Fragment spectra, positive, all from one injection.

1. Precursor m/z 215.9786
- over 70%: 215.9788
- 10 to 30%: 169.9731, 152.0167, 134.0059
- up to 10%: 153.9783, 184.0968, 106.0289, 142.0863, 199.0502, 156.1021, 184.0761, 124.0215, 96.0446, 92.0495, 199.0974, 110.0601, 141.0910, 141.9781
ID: Formula C7H5NO3S2, ion [M+H]+. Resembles 2-Benzothiazolesulfonic acid (O=S(=O)(O)c1nc2ccccc2s1) but not peak for peak; possibly an isomer. It comes off at 215 s.
Fragment ions: 92.0495 C6H6N+ (loss of CO3S2); 96.0446 C5H6NO+ (loss of C2O2S2); 106.0289 C6H4NO+ (loss of CH2O2S2); 124.0215 C6H6NS+ (loss of CO3S); 134.0059 C7H4NS+ (loss of H2O3S); 141.9781 C5H4NS2+ (loss of C2H2O3); 152.0167 C7H6NOS+ (loss of O2S); 153.9783 C6H4NS2+ (loss of CH2O3); 169.9731 C6H4NOS2+ (loss of CH2O2); 215.9788 precursor

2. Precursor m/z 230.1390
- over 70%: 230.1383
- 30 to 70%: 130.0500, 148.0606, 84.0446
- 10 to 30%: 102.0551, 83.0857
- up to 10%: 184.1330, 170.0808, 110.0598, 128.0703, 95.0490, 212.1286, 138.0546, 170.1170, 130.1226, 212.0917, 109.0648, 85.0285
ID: C11H19NO4, [M+H]+, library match (level 2). SMILES O=C(O)CCC(NC1CCCCC1)C(=O)O. It comes off at 112 s.
Fragment ions: 83.0857 C6H11+ (piece *C1CCCCC1); 84.0446 C4H6NO+ (loss of C7H14O3); 102.0551 C4H8NO2+ (loss of C7H12O2); 130.0500 C5H8NO3+ (loss of C6H12O); 148.0606 C5H10NO4+ (piece *NC(CCC(=O)O)C(=O)O); 184.1330 C10H18NO2+ (loss of CH2O2); 230.1383 precursor

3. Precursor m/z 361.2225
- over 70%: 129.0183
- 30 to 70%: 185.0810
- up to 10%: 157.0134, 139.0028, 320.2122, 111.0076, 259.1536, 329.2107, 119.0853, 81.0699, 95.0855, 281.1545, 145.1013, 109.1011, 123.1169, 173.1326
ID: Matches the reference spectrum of Tributyl citrate. Formula C18H32O7, ion [M+H]+, structure CCCCOC(=O)CC(O)(CC(=O)OCCCC)C(=O)OCCCC. It comes off at 648 s.
Fragment ions: 111.0076 C5H3O3+; 129.0183 C5H5O4+; 157.0134 C6H5O5+; 185.0810 C9H13O4+ (loss of C9H20O3)

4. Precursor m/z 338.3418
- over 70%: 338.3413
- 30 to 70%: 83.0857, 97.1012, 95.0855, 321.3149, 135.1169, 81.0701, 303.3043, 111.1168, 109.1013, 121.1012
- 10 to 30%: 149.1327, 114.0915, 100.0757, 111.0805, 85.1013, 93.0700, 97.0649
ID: FA 22:1 amide, C22H43NO, [M+H]+ (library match). It comes off at 744 s.
Fragment ions: 81.0701 C6H9+; 83.0857 C6H11+; 85.1013 C6H13+; 93.0700 C7H9+; 95.0855 C7H11+; 97.0649 C6H9O+; 97.1012 C7H13+; 100.0757 C5H10NO+; 109.1013 C8H13+; 111.0805 C7H11O+; 111.1168 C8H15+; 114.0915 C6H12NO+; 121.1012 C9H13+; 135.1169 C10H15+; 149.1327 C11H17+ (loss of C11H27NO); 303.3043 C22H39+ (loss of H2O + NH3); 321.3149 C22H41O+ (loss of NH3); 338.3413 precursor

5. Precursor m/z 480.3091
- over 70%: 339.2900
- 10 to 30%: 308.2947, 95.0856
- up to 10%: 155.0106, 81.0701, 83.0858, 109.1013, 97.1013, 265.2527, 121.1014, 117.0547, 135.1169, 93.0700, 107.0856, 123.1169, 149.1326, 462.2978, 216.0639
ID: Level 3: LPE 18:1 | C23H46NO7P | [M+H]+. It comes off at 617 s.
Fragment ions: 81.0701 C6H9+; 83.0858 C6H11+; 95.0856 C7H11+; 97.1013 C7H13+; 109.1013 C8H13+; 121.1014 C9H13+; 155.0106 C3H8O5P+; 265.2527 C18H33O+; 308.2947 C20H38NO+ (loss of C3H9O6P); 339.2900 C21H39O3+ (loss of C2H8NO4P)

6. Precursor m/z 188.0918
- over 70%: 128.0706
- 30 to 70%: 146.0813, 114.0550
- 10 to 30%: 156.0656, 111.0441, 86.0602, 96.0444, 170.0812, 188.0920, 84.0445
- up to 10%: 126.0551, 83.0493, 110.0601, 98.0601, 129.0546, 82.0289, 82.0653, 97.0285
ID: Formula C8H13NO4, ion [M+H]+. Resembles Alaremycin 2 (CC(=O)NC(C)C(=O)CCC(=O)O) but not peak for peak; possibly an isomer. It comes off at 87 s.
Fragment ions: 82.0653 C5H8N+ (loss of C3H6O4); 83.0493 C5H7O+ (loss of C3H7NO3); 86.0602 C4H8NO+ (loss of C4H6O3); 110.0601 C6H8NO+ (loss of C2H6O3); 111.0441 C6H7O2+ (loss of C2H7NO2); 128.0706 C6H10NO2+ (loss of C2H4O2); 129.0546 C6H9O3+ (loss of C2H5NO); 146.0813 C6H12NO3+ (loss of C2H2O); 170.0812 C8H12NO3+ (loss of H2O); 188.0920 precursor

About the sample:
Source given for the study: environmental samples
Instrument: Q Exactive
Study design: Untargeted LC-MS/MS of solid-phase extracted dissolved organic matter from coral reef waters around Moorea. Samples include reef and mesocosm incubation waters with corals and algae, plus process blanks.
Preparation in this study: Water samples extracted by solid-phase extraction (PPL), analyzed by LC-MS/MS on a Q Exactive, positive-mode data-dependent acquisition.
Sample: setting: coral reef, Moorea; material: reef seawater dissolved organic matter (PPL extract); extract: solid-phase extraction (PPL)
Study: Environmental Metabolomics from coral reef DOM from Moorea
